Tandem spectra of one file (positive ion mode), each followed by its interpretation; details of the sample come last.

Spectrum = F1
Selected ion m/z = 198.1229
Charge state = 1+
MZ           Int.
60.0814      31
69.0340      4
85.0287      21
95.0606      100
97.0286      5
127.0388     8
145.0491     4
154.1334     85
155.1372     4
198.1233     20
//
Composition C9H16N3O2+; not identified further. (p = 0.99). Retention time: 1.6 min.
Peak formulas, by exact mass: 60.0814 C3H10N+; 69.0340 C4H5O+; 85.0287 C4H5O2+; 95.0606 C5H7N2+; 97.0286 C5H5O2+; 154.1334 C8H16N3+; 198.1233 precursor

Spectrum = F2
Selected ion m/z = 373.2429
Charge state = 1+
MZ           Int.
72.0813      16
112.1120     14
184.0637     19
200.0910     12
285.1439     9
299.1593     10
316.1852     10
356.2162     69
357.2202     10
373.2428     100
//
C17H33N4O5+; most likely C17H32N4O5 as [M+H]+. No structure assigned. Class: Carboxylic acids and derivatives. (p = 0.97). Retention time: 1.6 min.
Chance of each structure for C17H32N4O5 [M+H]+: Kojistatin A, CCC(C)C(NC(=O)C1OC1C(=O)O)C(=O)NCCCCNCCCN (0.23); CC(C)CC(NC(=O)C1OC1C(=O)O)C(=O)N(CCCN)CCCCN (0.06); CC(C)CC(NC(=O)C1OC1C(=O)O)C(=O)NCCCCNCCCN (in silico) (0.03); none of these (0.68)
Peak formulas, by exact mass: 72.0813 C4H10N+; 112.1120 C7H14N+; 184.0637 C11H8N2O+•; 200.0910 C9H14NO4+; 285.1439 C13H21N2O5+; 299.1593 C14H23N2O5+; 316.1852 C14H26N3O5+; 356.2162 C17H30N3O5+; 373.2428 precursor

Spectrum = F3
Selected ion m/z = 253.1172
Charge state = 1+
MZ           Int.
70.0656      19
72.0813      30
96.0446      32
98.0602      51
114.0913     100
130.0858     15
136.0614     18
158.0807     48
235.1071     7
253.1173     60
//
Composition C12H17N2O4+; not identified further. (p = 0.97). Retention time: 1.6 min.
Peak formulas, by exact mass: 70.0656 C4H8N+; 72.0813 C4H10N+; 96.0446 C5H6NO+; 98.0602 C5H8NO+; 114.0913 C6H12NO+; 130.0858 C6H12NO2+; 158.0807 C7H12NO3+; 235.1071 C12H15N2O3+; 253.1173 precursor

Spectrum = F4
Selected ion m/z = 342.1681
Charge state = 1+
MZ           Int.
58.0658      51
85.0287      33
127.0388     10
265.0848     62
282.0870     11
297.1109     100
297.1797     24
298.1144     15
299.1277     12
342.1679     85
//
C20H24NO4+; most likely C20H24NO4 as [M]+. No structure assigned. (p = 0.95). Retention time: 1.6 min.
Peak formulas, by exact mass: 58.0658 C3H8N+; 85.0287 C4H5O2+; 127.0388 C6H7O3+; 265.0848 C17H13O3+; 297.1109 C18H17O4+; 299.1277 C18H19O4+; 342.1679 precursor

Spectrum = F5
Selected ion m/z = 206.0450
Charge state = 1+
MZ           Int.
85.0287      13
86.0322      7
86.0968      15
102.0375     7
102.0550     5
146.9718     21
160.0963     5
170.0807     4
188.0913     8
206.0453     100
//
C5H13NNaO4S+; most likely C5H13NO4S as [M+Na]+. No structure assigned. (p = 0.92). Retention time: 1.7 min.
Chance of each structure for C5H13NO4S [M+Na]+: choline sulfate, C[N+](C)(C)CCOS(=O)(=O)[O-] (0.44); none of these (0.56)
Peak formulas, by exact mass: 85.0287 C4H5O2+; 86.0968 C5H12N+; 102.0375 C4H8NS+; 102.0550 C4H8NO2+; 146.9718 C2H4NaO4S+; 206.0453 precursor

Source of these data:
Organisms in the study include: Bacteria, Fungi
Mass spectrometer: Q Exactive Plus
Material: building material coupon swab
Setting: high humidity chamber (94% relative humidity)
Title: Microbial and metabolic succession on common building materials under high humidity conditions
